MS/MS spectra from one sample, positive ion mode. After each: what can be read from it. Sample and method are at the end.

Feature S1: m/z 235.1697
97.1014/95 = C7H13+; 105.0337/39 = C7H5O+; 113.0600/29 = C6H9O2+; 123.0443/66 = C7H7O2+; 137.0599/72 = C8H9O2+ (loss of C7H14); 147.0807/27 = C10H11O+ (loss of C5H12O); 149.0600/46 = C9H9O2+ (loss of C6H14); 151.0757/163 = C9H11O2+ (loss of C6H12); 161.0963/92 = C11H13O+ (loss of C4H10O); 165.0914/268 = C10H13O2+ (loss of C5H10); 175.1120/69 = C12H15O+ (loss of C3H8O); 177.0911/28 = C11H13O2+ (loss of C4H10); 179.1070/161 = C11H15O2+ (loss of C4H8); 189.1640/38 = C14H21+ (loss of CH2O2); 193.1227/65 = C12H17O2+ (loss of C3H6); 207.1746/54 = C14H23O+ (loss of CO); 217.1592/89 = C15H21O+ (loss of H2O); 235.1697/1000 = C15H23O2+ precursor
Call: Ion formula C15H23O2+; adduct and structure open. Estimated probability 1.00. It comes off at 870 s.

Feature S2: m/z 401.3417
91.0546/51 = C7H7+; 95.0858/87 = C7H11+; 97.1011/36 = C7H13+; 105.0340/45 = C7H5O+; 109.1014/97 = C8H13+; 123.1171/46 = C9H15+; 135.1172/35 = C10H15+; 144.1024/53; 175.1116/60 = C12H15O+; 193.1022/56; 201.1272/58 = C14H17O+; 240.2685/40; 298.2552/68; 341.2684/44; 342.2726/155; 365.3202/70 = C27H41+ (loss of 2 H2O); 383.3316/195 = C27H43O+ (loss of H2O); 401.3436/1000 = C27H45O2+ precursor
Call: Ion formula C27H45O2+; adduct and structure open. Estimated probability 0.99. It comes off at 1280 s.
Possible structures for C27H44O2 [M+H]+ (probability): alfacalcidol, C=C1C(=CC=C2CCCC3(C)C2CCC3C(C)CCCC(C)C)CC(O)CC1O 41%; 7-Oxocholesterol, CC(C)CCCC(C)C1CCC2C3C(=O)C=C4CC(O)CCC4(C)C3CCC12C 9%; cholesta-5,7-dien-3beta,4beta-diol, CC(C)CCCC(C)C1CCC2C3=CC=C4C(O)C(O)CCC4(C)C3CCC21C 5%; not listed 45%

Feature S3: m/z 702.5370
131.0704/39; 133.0861/1000 = C6H13O3+; 175.0967/23; 177.1124/239 = C8H17O4+; 184.0730/40; 227.2005/64 = C14H27O2+; 339.2904/116 = C21H39O3+; 364.2603/21
Call: C35H76NO12+; most likely C35H72O12 as [M+NH4]+. No structure assigned. Likely class: Organooxygen compounds. Estimated probability 0.94. It comes off at 1245 s.
Possible structures for C35H72O12 [M+NH4]+ (probability): CCCCCCCCCCCCCOCCOCCOCCOCCOCCOCCOCCOCCOCCOCCOCCO 26%; CC(C)CCCCCCCCCCOCCOCCOCCOCCOCCOCCOCCOCCOCCOCCOCCO 11%; not listed 63%

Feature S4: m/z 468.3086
104.1073/507 = C5H14NO+; 184.0737/1000 = C5H15NO4P+; 258.1108/24; 285.2430/40 = C17H33O3+; 450.2989/84 = C22H45NO6P+ (loss of H2O); 468.3096/157 = C22H47NO7P+ precursor
Call: lysophosphatidylcholine; LPC 14:0; C22H46NO7P; [M+H]+. Branching and the place of the chain on the backbone are not determined. It comes off at 975 s.

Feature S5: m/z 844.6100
91.9464/46; 106.8968/48; 184.0730/104; 189.9115/40; 207.9967/64; 321.3154/58 = C22H41O+; 396.0222/45; 430.7329/42; 460.0184/44; 564.3152/46; 568.6393/51; 569.2224/50; 581.7649/43; 659.5983/1000 = C43H79O4+; 832.4179/51
Call: phosphatidylserine; PS 40:2; C46H86NO10P; [M+H]+. It comes off at 1142 s.

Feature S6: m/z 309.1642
91.0545/958 = C7H7+; 105.0337/474; 105.0701/382 = C8H9+; 109.1014/41 = C8H13+; 117.0701/270 = C9H9+; 129.0701/668 = C10H9+; 153.0701/464 = C12H9+; 167.0858/77 = C13H11+; 181.1015/125 = C14H13+; 191.0859/52 = C15H11+; 193.1014/452 = C15H13+; 205.1014/713 = C16H13+; 216.0937/103 = C17H12+•; 217.1016/299 = C17H13+ (loss of C7H8); 218.1092/311 = C17H14+•; 231.1172/1000 = C18H15+ (loss of C6H6); 281.1338/42 = C22H17+ (loss of C2H4); 309.1649/750 = C24H21+ precursor
Call: Ion formula C24H21+; adduct and structure open. Estimated probability 1.00. It comes off at 986 s.

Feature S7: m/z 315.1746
91.0545/162 = C7H7+; 105.0702/28; 117.0702/1000 = C9H9+
Call: Best ion formula, uncertain: C23H23O+. Estimated probability 0.78. It comes off at 1197 s.

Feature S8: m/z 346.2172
91.0545/323 = C7H7+; 105.0701/80 = C8H9+; 117.0702/155 = C9H9+; 129.0701/300 = C10H9+; 131.0858/790 = C10H11+; 143.0856/24; 155.0854/24; 167.0860/105 = C13H11+; 181.1017/96 = C14H13+; 193.1014/39; 207.1171/1000 = C16H15+; 219.1171/50 = C17H15+; 233.1329/141 = C18H17+; 311.1798/107 = C24H23+ (loss of H2O + NH3)
Call: Best ion formula, uncertain: C24H28NO+. Estimated probability 0.82. It comes off at 1134 s.

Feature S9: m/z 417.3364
91.0545/55 = C7H7+; 95.0857/67 = C7H11+; 97.0651/271 = C6H9O+; 109.0650/82 = C7H9O+; 109.1015/77 = C8H13+; 149.1328/53 = C11H17+; 177.1278/270 = C12H17O+; 203.1796/61 = C15H23+; 205.1955/72 = C15H25+; 215.1433/53 = C15H19O+; 255.1748/92; 269.1906/313; 271.2058/69 = C19H27O+; 325.2534/101; 363.3054/89 = C27H39+ (loss of 3 H2O); 381.3161/1000 = C27H41O+ (loss of 2 H2O); 399.3264/258 = C27H43O2+ (loss of H2O); 417.3370/916 = C27H45O3+ precursor
Call: C27H45O3+; most likely C27H44O3 as [M+H]+. No structure assigned. Likely class: Steroids and steroid derivatives. Estimated probability 0.76. It comes off at 1033 s.

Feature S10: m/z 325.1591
91.0545/107 = C7H7+; 105.0337/1000 = C7H5O+; 105.0700/107 = C8H9+; 107.0494/53 = C7H7O+; 117.0701/32; 163.1120/75; 167.0857/26; 193.1013/31; 205.1014/225 = C16H13+; 219.1172/90 = C17H15+; 221.0964/103 = C16H13O+; 229.1015/156 = C18H13+ (loss of C6H8O); 233.0965/33; 234.1042/70; 247.1122/231 = C18H15O+ (loss of C6H6); 255.1385/28; 307.1487/95 = C24H19+ (loss of H2O); 325.1588/628 = C24H21O+ precursor
Call: Best ion formula, uncertain: C24H21O+. Estimated probability 0.78. It comes off at 1072 s.

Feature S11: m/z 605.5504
93.0701/165 = C7H9+; 95.0857/1000 = C7H11+; 97.1014/454 = C7H13+; 107.0857/130 = C8H11+; 109.1014/639 = C8H13+; 111.1171/220 = C8H15+; 121.1014/348 = C9H13+; 123.1170/293 = C9H15+; 135.1170/342 = C10H15+; 137.1325/110 = C10H17+; 149.1326/134 = C11H17+; 151.1482/59 = C11H19+; 153.1275/38; 163.1483/43 = C12H19+; 165.1640/40 = C12H21+; 247.2422/74 = C18H31+; 265.2532/113 = C18H33O+; 605.5505/265 = C39H73O4+ precursor
Call: Ion formula C39H73O4+; adduct and structure open. Likely class: Glycerolipids. Estimated probability 0.96. It comes off at 1045 s.

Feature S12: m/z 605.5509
93.0701/70 = C7H9+; 95.0857/602 = C7H11+; 97.1014/341 = C7H13+; 107.0856/59 = C8H11+; 109.1014/410 = C8H13+; 111.1171/175 = C8H15+; 121.1013/229 = C9H13+; 123.1170/205 = C9H15+; 133.0861/91; 135.1170/224 = C10H15+; 137.1325/86 = C10H17+; 149.1327/111 = C11H17+; 151.1481/57 = C11H19+; 163.1484/41 = C12H19+; 247.2426/99 = C18H31+; 265.2529/231 = C18H33O+; 267.2689/114 = C18H35O+; 605.5504/1000 = C39H73O4+ precursor
Call: Ion formula C39H73O4+; adduct and structure open. Likely class: Glycerolipids. Estimated probability 0.96. It comes off at 1171 s.

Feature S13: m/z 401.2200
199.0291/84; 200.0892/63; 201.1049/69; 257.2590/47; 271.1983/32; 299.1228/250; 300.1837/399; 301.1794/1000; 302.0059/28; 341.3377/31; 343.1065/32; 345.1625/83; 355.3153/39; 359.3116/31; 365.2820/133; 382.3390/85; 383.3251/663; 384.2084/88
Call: Unknown. It comes off at 969 s.

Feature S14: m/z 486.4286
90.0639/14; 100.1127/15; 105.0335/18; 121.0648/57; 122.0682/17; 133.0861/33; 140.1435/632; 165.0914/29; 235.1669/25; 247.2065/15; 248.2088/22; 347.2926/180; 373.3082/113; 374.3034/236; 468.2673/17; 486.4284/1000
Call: Unassigned. It comes off at 1102 s.

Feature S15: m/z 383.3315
95.0859/90 = C7H11+; 105.0339/53 = C7H5O+; 107.0858/48 = C8H11+; 109.1015/131 = C8H13+; 121.1015/56 = C9H13+; 123.1172/45 = C9H15+; 135.1172/126 = C10H15+; 147.1173/73 = C11H15+; 149.1328/79 = C11H17+; 161.1329/129 = C12H17+; 163.1486/63 = C12H19+; 175.1487/76 = C13H19+; 189.1643/55 = C14H21+; 215.1804/54 = C16H23+; 257.2272/60 = C19H29+; 273.2223/52 = C19H29O+; 365.3212/119 = C27H41+ (loss of H2O); 383.3318/1000 = C27H43O+ precursor
Call: Ion formula C27H43O+; adduct and structure open. Likely class: Steroids and steroid derivatives. Estimated probability 1.00. It comes off at 949 s.

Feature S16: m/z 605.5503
93.0701/44 = C7H9+; 95.0858/385 = C7H11+; 97.1014/208 = C7H13+; 107.0857/29 = C8H11+; 109.1014/265 = C8H13+; 111.1171/129 = C8H15+; 121.1014/144 = C9H13+; 123.1171/161 = C9H15+; 135.1170/165 = C10H15+; 137.1325/69 = C10H17+; 149.1328/73 = C11H17+; 151.1483/38 = C11H19+; 153.1281/26 = C10H17O+; 165.1639/29 = C12H21+; 247.2421/71 = C18H31+; 265.2529/177 = C18H33O+; 267.2689/81 = C18H35O+; 605.5507/1000 = C39H73O4+ precursor
Call: Ion formula C39H73O4+; adduct and structure open. Likely class: Glycerolipids. Estimated probability 0.96. It comes off at 1237 s.

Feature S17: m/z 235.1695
91.0544/30 = C7H7+; 97.1014/114 = C7H13+; 105.0337/44 = C7H5O+; 118.1229/54; 123.0443/59 = C7H7O2+; 137.0600/70 = C8H9O2+ (loss of C7H14); 151.0757/162 = C9H11O2+ (loss of C6H12); 161.0963/68 = C11H13O+ (loss of C4H10O); 165.0914/253 = C10H13O2+ (loss of C5H10); 175.1120/31 = C12H15O+ (loss of C3H8O); 179.1072/105 = C11H15O2+ (loss of C4H8); 189.1642/32 = C14H21+ (loss of CH2O2); 193.1227/54 = C12H17O2+ (loss of C3H6); 207.0809/37; 207.1026/37; 207.1745/52 = C14H23O+ (loss of CO); 217.1592/79 = C15H21O+ (loss of H2O); 235.1696/1000 = C15H23O2+ precursor
Call: Ion formula C15H23O2+; adduct and structure open. Estimated probability 1.00. It comes off at 1218 s.

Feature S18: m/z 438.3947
95.0860/56 = C7H11+; 109.1014/68 = C8H13+; 111.1170/79 = C8H15+; 123.1171/85 = C9H15+; 135.1165/61 = C10H15+; 147.1171/77 = C11H15+; 161.1326/62 = C12H17+; 179.1798/91 = C13H23+; 203.1798/49 = C15H23+; 205.1951/90 = C15H25+; 233.2260/45 = C17H29+; 255.2115/62; 257.2270/95; 259.2422/43; 273.2215/174; 285.2578/87; 367.3362/680 = C27H43+ (loss of H9NO3); 385.3466/1000 = C27H45O+ (loss of 2 H2O + NH3)
Call: C27H52NO3+; most likely C27H48O3 as [M+NH4]+. No structure assigned. Likely class: Steroids and steroid derivatives. Estimated probability 0.80. It comes off at 1290 s.
Possible structures for C27H48O3 [M+NH4]+ (probability): Cholestane-3,5,6-triol, CC(C)CCCC(C)C1CCC2C3CC(O)C4(O)CC(O)CCC4(C)C3CCC12C 7%; 5beta-Cholestane-3beta,7alpha,25-triol, CC(CCCC(C)(C)O)C1CCC2C3C(O)CC4CC(O)CCC4(C)C3CCC12C 4%; 5beta-cholestane-3alpha,7alpha,12alpha-triol, CC(C)CCCC(C)C1CCC2C3C(O)CC4CC(O)CCC4(C)C3CC(O)C12C 4%; not listed 85%

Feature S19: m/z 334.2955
90.0551/126 = C3H8NO2+; 93.0701/59 = C7H9+; 95.0857/131 = C7H11+; 107.0861/64 = C8H11+; 109.1013/86 = C8H13+; 113.0598/95 = C6H9O2+; 117.0698/70 = C9H9+; 121.1012/136 = C9H13+; 122.1047/104; 123.1169/60 = C9H15+; 131.0702/74 = C6H11O3+; 135.1168/75 = C10H15+; 206.1048/68; 236.1730/85; 250.1883/63; 280.2644/68 = C18H34NO+ (loss of 3 H2O); 298.2750/262 = C18H36NO2+ (loss of 2 H2O); 316.2854/1000 = C18H38NO3+ (loss of H2O)
Call: C18H40NO4+; most likely C18H39NO4 as [M+H]+. No structure assigned. Estimated probability 0.92. It comes off at 1203 s.

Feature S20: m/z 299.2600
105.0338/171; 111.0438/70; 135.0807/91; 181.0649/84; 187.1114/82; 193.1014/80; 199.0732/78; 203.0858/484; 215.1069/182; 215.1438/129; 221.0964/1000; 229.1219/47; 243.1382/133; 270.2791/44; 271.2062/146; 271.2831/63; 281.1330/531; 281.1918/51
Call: Not annotated. It comes off at 932 s.

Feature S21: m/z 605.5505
93.0701/59 = C7H9+; 95.0858/572 = C7H11+; 97.1014/363 = C7H13+; 107.0856/77 = C8H11+; 109.1014/429 = C8H13+; 111.1171/187 = C8H15+; 121.1014/238 = C9H13+; 123.1170/208 = C9H15+; 135.1171/231 = C10H15+; 137.1326/96 = C10H17+; 149.1328/125 = C11H17+; 151.1483/62 = C11H19+; 163.1485/60 = C12H19+; 165.1638/56 = C12H21+; 247.2424/104 = C18H31+; 265.2530/235 = C18H33O+; 267.2688/99 = C18H35O+; 605.5504/1000 = C39H73O4+ precursor
Call: Ion formula C39H73O4+; adduct and structure open. Likely class: Glycerolipids. Estimated probability 1.00. It comes off at 917 s.

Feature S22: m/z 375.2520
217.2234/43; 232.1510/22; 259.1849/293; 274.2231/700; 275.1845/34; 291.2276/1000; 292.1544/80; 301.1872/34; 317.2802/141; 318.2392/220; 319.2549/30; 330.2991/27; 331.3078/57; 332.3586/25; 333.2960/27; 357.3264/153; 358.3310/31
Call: No annotation. It comes off at 1059 s.

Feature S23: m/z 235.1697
97.1014/105 = C7H13+; 105.0337/42 = C7H5O+; 111.1172/32 = C8H15+; 123.0443/85 = C7H7O2+; 133.1016/29 = C10H13+; 137.0599/106 = C8H9O2+ (loss of C7H14); 139.0754/28 = C8H11O2+ (loss of C7H12); 147.0807/35 = C10H11O+ (loss of C5H12O); 151.0757/210 = C9H11O2+ (loss of C6H12); 161.0964/73 = C11H13O+ (loss of C4H10O); 165.0913/289 = C10H13O2+ (loss of C5H10); 175.1120/51 = C12H15O+ (loss of C3H8O); 179.1070/214 = C11H15O2+ (loss of C4H8); 189.1639/42 = C14H21+ (loss of CH2O2); 193.1226/88 = C12H17O2+ (loss of C3H6); 207.1746/83 = C14H23O+ (loss of CO); 217.1591/96 = C15H21O+ (loss of H2O); 235.1696/1000 = C15H23O2+ precursor
Call: Ion formula C15H23O2+; adduct and structure open. Estimated probability 1.00. It comes off at 937 s.

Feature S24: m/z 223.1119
105.0338/435 = C7H5O+; 117.0701/93 = C9H9+; 121.1012/20; 145.0651/1000 = C10H9O+ (loss of C6H6); 164.9580/31; 179.0638/21; 181.1016/20; 205.1015/185 = C16H13+ (loss of H2O); 205.1956/22; 223.1122/576 = C16H15O+ precursor
Call: C16H15O+; most likely C16H14O as [M+H]+. No structure assigned. Estimated probability 0.90. It comes off at 1246 s.
Possible structures for C16H14O [M+H]+ (probability): Dypnone, CC(=CC(=O)c1ccccc1)c1ccccc1 14%; 2-methyl-1,3-diphenylprop-2-en-1-one, CC(=Cc1ccccc1)C(=O)c1ccccc1 4%; not listed 82%

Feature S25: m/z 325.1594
91.0545/198 = C7H7+; 105.0338/386 = C7H5O+; 105.0702/223 = C8H9+; 117.0702/1000 = C9H9+; 179.0858/45 = C14H11+; 193.1013/75 = C15H13+; 205.1015/701 = C16H13+; 207.0807/95 = C15H11O+; 215.0859/76 = C17H11+; 219.1173/146 = C17H15+; 220.0886/57; 221.0966/142 = C16H13O+; 229.1017/241 = C18H13+ (loss of C6H8O); 233.0966/52 = C17H13O+ (loss of C7H8); 234.1043/46; 247.1122/207 = C18H15O+ (loss of C6H6); 307.1488/251 = C24H19+ (loss of H2O); 325.1610/538 = C24H21O+ precursor
Call: Ion formula C24H21O+; adduct and structure open. Estimated probability 0.95. It comes off at 878 s.

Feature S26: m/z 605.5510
93.0702/191 = C7H9+; 95.0858/1000 = C7H11+; 97.1014/515 = C7H13+; 107.0856/141 = C8H11+; 109.1014/622 = C8H13+; 111.0810/45 = C7H11O+; 111.1171/239 = C8H15+; 121.1014/412 = C9H13+; 123.1171/250 = C9H15+; 135.1171/348 = C10H15+; 137.1325/76 = C10H17+; 149.1327/138 = C11H17+; 151.1483/41 = C11H19+; 153.1280/38; 165.1635/33; 247.2429/73 = C18H31+; 265.2537/87 = C18H33O+; 605.5513/124 = C39H73O4+ precursor
Call: Ion formula C39H73O4+; adduct and structure open. Likely class: Glycerolipids. Estimated probability 1.00. It comes off at 1109 s.

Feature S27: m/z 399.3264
95.0858/30 = C7H11+; 109.1013/56 = C8H13+; 147.1171/37 = C11H15+; 159.1170/60 = C12H15+; 161.1327/133 = C12H17+; 173.1326/35 = C13H17+; 175.1481/46 = C13H19+; 187.1485/33 = C14H19+; 199.0734/67; 199.1482/41 = C15H19+; 201.1636/35 = C15H21+; 213.1641/58 = C16H21+; 253.1956/36 = C19H25+; 255.2111/87 = C19H27+; 309.2580/33 = C23H33+ (loss of C4H10O2); 363.3046/84 = C27H39+ (loss of 2 H2O); 381.3159/635 = C27H41O+ (loss of H2O); 399.3269/1000 = C27H43O2+ precursor
Call: Ion formula C27H43O2+; adduct and structure open. Likely class: Steroids and steroid derivatives. Estimated probability 0.99. It comes off at 913 s.
Possible structures for C27H42O2 [M+H]+ (probability): CC(C=O)=CCCC(C)C1CCC2C3CC=C4CC(O)CCC4(C)C3CCC12C 5%; 24-keto-25dehydrocholesterol, C=C(C)C(=O)CCC(C)C1CCC2C3CC=C4CC(O)CCC4(C)C3CCC12C 5%; not listed 90%

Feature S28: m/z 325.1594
91.0544/668 = C7H7+; 99.0918/78; 105.0337/1000 = C7H5O+; 105.0701/314 = C8H9+; 117.0700/77 = C9H9+; 140.1434/68; 193.1012/144 = C15H13+; 205.1014/809 = C16H13+; 215.0858/68 = C17H11+; 219.1176/113 = C17H15+; 221.0968/119 = C16H13O+; 229.1014/343 = C18H13+ (loss of C6H8O); 233.0965/107 = C17H13O+ (loss of C7H8); 234.1042/96; 247.1121/235 = C18H15O+ (loss of C6H6); 293.2114/139; 307.1484/429 = C24H19+ (loss of H2O); 325.1582/641 = C24H21O+ precursor
Call: Ion formula C24H21O+; adduct and structure open. Estimated probability 0.95. It comes off at 1007 s.

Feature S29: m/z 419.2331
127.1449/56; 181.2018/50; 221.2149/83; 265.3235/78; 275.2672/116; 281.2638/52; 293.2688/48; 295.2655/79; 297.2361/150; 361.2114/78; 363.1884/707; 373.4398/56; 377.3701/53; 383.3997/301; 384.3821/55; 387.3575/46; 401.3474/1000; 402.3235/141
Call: Unknown. It comes off at 1258 s.

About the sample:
Source: Homo sapiens
Instrument: LTQ Orbitrap Velos
Extract: MPLEx chloroform/methanol, lipid phase
Treatment: mock infection
Method: lipidomics, positive mode, LC-MS/MS, LTQ Orbitrap Velos
Material: primary human airway epithelial cells
Time: 0 h
Project: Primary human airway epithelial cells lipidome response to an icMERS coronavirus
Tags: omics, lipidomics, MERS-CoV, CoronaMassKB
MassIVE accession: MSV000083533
